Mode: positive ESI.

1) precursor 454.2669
strong: 207.1746 [C14H23O+], 225.1853 [C14H25O2+], 243.1954 [C14H27O3+], 189.1641 [C14H21+], 185.0964 [C13H13O+], 95.0856 [C7H11+], 109.1013 [C8H13+], 231.1019 [C14H15O3+], 123.1169 [C9H15+], 279.1574, 81.0702 [C6H9+], 179.1797 [C13H23+], 97.1012 [C7H13+], 141.0184 [C6H5O4+]
Ion C20H40NO10+, likely [M+NH4]+ of C20H36O10; structure open. Likely class: Fatty Acyls. It comes off at 208 s.

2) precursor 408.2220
strong: 179.1432 [C12H19O+], 161.1327 [C12H17+], 137.1326 [C10H17+], 197.1539 [C12H21O2+], 215.1644 [C12H23O3+], 95.0856 [C7H11+], 81.0701 [C6H9+] | weak: 119.0856 [C9H11+], 135.1169 [C10H15+], 121.1012 [C9H13+], 133.1012 [C10H13+], 141.0183 [C6H5O4+], 105.0700 [C8H9+], 93.0699 [C7H9+]
Ion C18H34NO9+, likely [M+NH4]+ of C18H30O9; structure open. It comes off at 202 s.

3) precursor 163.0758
strong: 163.0756 [C10H11O2+ precursor], 105.0337 [C7H5O+ (loss of C3H6O)] | weak: 79.0545 [C6H7+ (loss of C4H4O2)], 122.0271, 117.0700 [C9H9+ (loss of CH2O2)], 107.0493 [C7H7O+ (loss of C3H4O)], 107.0857 [C8H11+ (loss of C2O2)], 135.0807 [C9H11O+ (loss of CO)], 93.0700 [C7H9+ (loss of C3H2O2)], 83.0130 [C4H3O2+ (loss of C6H8)], 106.0366, 91.0544 [C7H7+ (loss of C3H4O2)], 69.0339 [C4H5O+ (loss of C6H6O)], 76.0219
Ion formula C10H11O2+; adduct and structure open. It comes off at 212 s.

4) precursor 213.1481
strong: 135.1169 [C10H15+ (loss of C2H6O3)], 93.0700 [C7H9+], 177.1276 [C12H17O+ (loss of 2 H2O)], 97.1014 [C7H13+], 55.0548 [C4H7+], 195.1381 [C12H19O2+ (loss of H2O)], 149.1326 [C11H17+ (loss of CH2O2 + H2O)], 111.0441 [C6H7O2+], 81.0701 [C6H9+], 95.0856 [C7H11+], 69.0703 [C5H9+], 107.0857 [C8H11+], 126.1279, 159.1171 [C12H15+ (loss of 3 H2O)]
Ion formula C12H21O3+; adduct and structure open. It comes off at 202 s.

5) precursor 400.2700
strong: 400.2697 [C21H38NO6+ precursor], 85.0286 [C4H5O2+] | weak: 95.0856 [C7H11+], 60.0813 [C3H10N+], 161.1327 [C12H17+], 81.0701 [C6H9+], 135.1169 [C10H15+], 69.0703 [C5H9+], 93.0700 [C7H9+], 119.0856 [C9H11+], 109.1013 [C8H13+], 107.0856 [C8H11+], 179.1431 [C12H19O+], 153.1275 [C10H17O+]
Level 3: CAR 14:2;O2 | C21H37NO6 | [M+H]+. Only the carbons, unsaturation and extra oxygens of the chain are known. It comes off at 208 s.

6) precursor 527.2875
strong: 333.2424 [C21H33O3+], 141.0183 [C6H5O4+], 315.2319 [C21H31O2+] | weak: 351.2532 [C21H35O4+], 297.2208 [C21H29O+], 149.1326 [C11H17+], 279.2104 [C21H27+], 334.2453, 255.2109 [C19H27+], 135.1169 [C10H15+], 81.0701 [C6H9+], 107.0856 [C8H11+], 95.0856 [C7H11+], 251.1628
Ion C27H43O10+, likely [M+H]+ of C27H42O10; structure open. Likely class: Steroids and steroid derivatives. It comes off at 203 s.
Ranked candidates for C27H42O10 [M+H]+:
0.08 CC12CC(=O)C3C(CCC4CC(OC5OC(C(=O)O)C(O)C(O)C5O)CCC43C)C1CCC2C(O)CO
0.04 CC12CCC(O)CC1CCC1C2CCC2(C)C1CCC2(O)C(=O)COC1OC(C(=O)O)C(O)C(O)C1O
0.88 not listed

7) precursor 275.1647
strong: 177.0913 [C11H13O2+ (loss of C6H10O)], 137.0599 [C8H9O2+], 163.0756 [C10H11O2+] | weak: 275.1640 [C17H23O3+ precursor], 257.1536 [C17H21O2+ (loss of H2O)], 189.0912 [C12H13O2+ (loss of C5H10O)], 191.1068 [C12H15O2+ (loss of C5H8O)], 149.0600 [C9H9O2+], 201.0911 [C13H13O2+ (loss of C4H10O)], 81.0702 [C6H9+], 95.0856 [C7H11+], 175.0758 [C11H11O2+], 247.1694 [C16H23O2+ (loss of CO)], 178.0946
Ion formula C17H23O3+; adduct and structure open. It comes off at 211 s.

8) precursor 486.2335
strong: 177.0912 [C11H13O2+], 275.1641 [C17H23O3+], 257.1537 [C17H21O2+], 137.0599 [C8H9O2+] | weak: 141.0183 [C6H5O4+], 163.0756 [C10H11O2+], 293.1746 [C17H25O4+], 247.1695 [C16H23O2+], 189.0912 [C12H13O2+], 161.0600 [C10H9O2+], 149.0599 [C9H9O2+], 276.1675, 85.0286 [C4H5O2+], 277.0704
Ion C23H36NO10+, likely [M+NH4]+ of C23H32O10; structure open. It comes off at 211 s.

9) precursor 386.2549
strong: 85.0286 [C4H5O2+], 386.2541 [C20H36NO6+ precursor] | weak: 60.0813 [C3H10N+], 161.1327 [C12H17+], 207.1382 [C13H19O2+], 189.1274 [C13H17O+], 179.1432 [C12H19O+], 95.0856 [C7H11+], 281.1744 [C16H25O4+], 171.1171 [C13H15+], 225.1487 [C13H21O3+], 81.0701 [C6H9+], 133.1013 [C10H13+], 147.0442 [C9H7O2+]
Level 3: CAR 13:2;O2 | C20H35NO6 | [M+H]+. It comes off at 205 s.

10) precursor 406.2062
strong: 195.1381 [C12H19O2+], 135.1169 [C10H15+], 153.1276 [C10H17O+], 177.1276 [C12H17O+], 213.1487 [C12H21O3+] | weak: 93.0700 [C7H9+], 149.1327 [C11H17+], 139.0755 [C8H11O2+], 133.1014 [C10H13+], 159.1172 [C12H15+], 125.0600 [C7H9O2+], 79.0545 [C6H7+], 121.0649 [C8H9O+], 81.0701 [C6H9+]
Ion formula C18H32NO9+; adduct and structure open. It comes off at 212 s.

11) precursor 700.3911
strong: 138.0551 [C7H8NO2+], 204.0869 [C8H14NO5+], 126.0551 [C6H8NO2+], 168.0657 [C8H10NO3+], 186.0762 [C8H12NO4+] | weak: 144.0656 [C6H10NO3+], 285.2574 [C21H33+], 135.1169 [C10H15+], 84.0446 [C4H6NO+], 222.0975 [C8H16NO6+], 95.0856 [C7H11+], 81.0701 [C6H9+], 149.1326 [C11H17+], 109.1013 [C8H13+]
Ion formula C35H58NO13+; adduct and structure open. Likely class: Steroids and steroid derivatives. It comes off at 205 s.

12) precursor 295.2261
strong: 277.2159 [C18H29O2+ (loss of H2O)], 81.0701 [C6H9+], 95.0857 [C7H11+], 135.0806 [C9H11O+], 69.0703 [C5H9+], 67.0547 [C5H7+], 93.0700 [C7H9+], 121.1013 [C9H13+], 107.0857 [C8H11+], 197.1288, 109.1013 [C8H13+], 134.0965, 79.0545 [C6H7+], 135.1169 [C10H15+]
Ion formula C18H31O3+; adduct and structure open. It comes off at 209 s.

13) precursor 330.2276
strong: 330.2276 [C17H32NO5+ precursor], 85.0286 [C4H5O2+], 127.1119 [C8H15O+] | weak: 57.0704 [C4H9+], 60.0813 [C3H10N+], 144.1020 [C7H14NO2+], 109.1013 [C8H13+], 187.1331 [C10H19O3+], 145.0496 [C6H9O4+], 122.0271, 271.1539 [C14H23O5+ (loss of C3H9N)], 169.1224 [C10H17O2+], 107.0856 [C8H11+], 67.0546 [C5H7+]
acylcarnitine; CAR 10:1;O; C17H31NO5; [M+H]+. It comes off at 210 s.

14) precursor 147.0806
strong: 147.0807 [C10H11O+ precursor], 91.0544 [C7H7+ (loss of C3H4O)], 137.0962, 119.0857 [C9H11+ (loss of CO)] | weak: 123.9645, 105.0701 [C8H9+ (loss of C2H2O)], 117.0701 [C9H9+ (loss of CH2O)], 118.0653, 119.0493 [C8H7O+ (loss of C2H4)], 124.0150, 79.0545 [C6H7+ (loss of C4H4O)], 129.0701 [C10H9+ (loss of H2O)], 84.0446, 92.0577
Ion formula C10H11O+; adduct and structure open. It comes off at 206 s.

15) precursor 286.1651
strong: 233.1174 [C14H17O3+ (loss of 2 H2O + NH3)], 215.1070 [C14H15O2+ (loss of H9NO3)], 191.1067 [C12H15O2+ (loss of C2H9NO3)], 187.1120 [C13H15O+ (loss of CH9NO4)], 251.1277 [C14H19O4+ (loss of H2O + NH3)], 173.0963 [C12H13O+], 145.1013 [C11H13+], 85.0286 [C4H5O2+], 169.1013 [C13H13+], 205.1225 [C13H17O2+ (loss of CH7NO3)], 121.0649 [C8H9O+] | weak: 189.1275 [C13H17O+ (loss of CH7NO4)], 131.0856 [C10H11+], 149.0599 [C9H9O2+]
Ion C14H24NO5+, likely [M+NH4]+ of C14H20O5; structure open. It comes off at 207 s.

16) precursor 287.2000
strong: 287.2009 [C19H27O2+ precursor], 85.0286 [C4H5O2+], 269.1900 [C19H25O+ (loss of H2O)] | weak: 229.1600 [C16H21O+ (loss of C3H6O)], 81.0701 [C6H9+], 251.1801 [C19H23+ (loss of 2 H2O)], 187.1119 [C13H15O+], 233.1173, 158.0966, 145.1013 [C11H13+], 84.0810, 95.0856 [C7H11+], 131.0856 [C10H11+], 205.1226 [C13H17O2+ (loss of C6H10)]
Formula only (level 4): ion C19H27O2+; adduct uncertain. It comes off at 204 s.

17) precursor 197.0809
strong: 197.0810 [C10H13O4+ precursor], 81.0701 [C6H9+], 133.1013, 109.1013 [C8H13+ (loss of C2O4)], 137.1326, 154.0626 [C8H10O3+•], 151.0756 [C9H11O2+ (loss of CH2O2)], 161.1327, 95.0856 [C7H11+], 67.0546 [C5H7+], 105.0700 [C8H9+ (loss of C2H4O4)], 169.0861 [C9H13O3+ (loss of CO)], 107.0857 [C8H11+ (loss of C2H2O4)], 179.1432
Ion C10H13O4+, likely [M+H]+ of C10H12O4; structure open. It comes off at 207 s.

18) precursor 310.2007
strong: 85.0286 [C4H5O2+], 310.2009 [C17H28NO4+ precursor] | weak: 121.1013 [C9H13+], 93.0700 [C7H9+], 251.1279 [C14H19O4+ (loss of C3H9N)], 60.0813 [C3H10N+], 149.0963 [C10H13O+], 79.0545, 144.1020, 131.0855, 107.0492, 55.0548, 111.0442, 86.0319
CAR 10:3, C17H27NO4, [M+H]+; acylcarnitine by its class-specific fragments. The chain is known only by its carbons and double bonds. It comes off at 203 s.

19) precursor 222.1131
strong: 147.0806 [C10H11O+ (loss of C2H5NO2)], 119.0857 [C9H11+], 91.0544 [C7H7+] | weak: 105.0336 [C7H5O+], 105.0700 [C8H9+], 129.0699 [C10H9+ (loss of C2H7NO3)], 138.0550 [C7H8NO2+ (loss of C5H8O)], 117.0700 [C9H9+], 161.1327, 79.0545 [C6H7+], 93.0700 [C7H9+], 148.0840, 222.1125 [C12H16NO3+ precursor], 121.1013
Ion formula C12H16NO3+; adduct and structure open. Likely class: Carboxylic acids and derivatives. It comes off at 204 s.

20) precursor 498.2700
strong: 287.2003 [C19H27O2+], 269.1899 [C19H25O+] | weak: 251.1795 [C19H23+], 141.0183 [C6H5O4+], 213.1640 [C16H21+], 305.2105 [C19H29O3+], 81.0701 [C6H9+], 288.2036, 162.1127 [C7H16NO3+], 185.0962 [C13H13O+], 231.1746 [C16H23O+], 229.1588 [C16H21O+], 211.1482 [C16H19+], 199.1483
Ion C25H40NO9+, likely [M+NH4]+ of C25H36O9; structure open. Likely class: Steroids and steroid derivatives. It comes off at 204 s.
Ranked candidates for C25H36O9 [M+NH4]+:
0.10 11-Oxo-androsterone glucuronide, CC12CC(=O)C3C(CCC4CC(OC5OC(C(=O)O)C(O)C(O)C5O)CCC43C)C1CCC2=O
0.90 not listed

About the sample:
Organism: Homo sapiens
Mass spectrometer: Q Exactive
This injection: clinical group: healthy; material: urine; extract: methanol; method: C18 positive ESI, Q Exactive
Data set: Amerindians UrbanizationGradient
Keywords: feces, urine, skin, urban
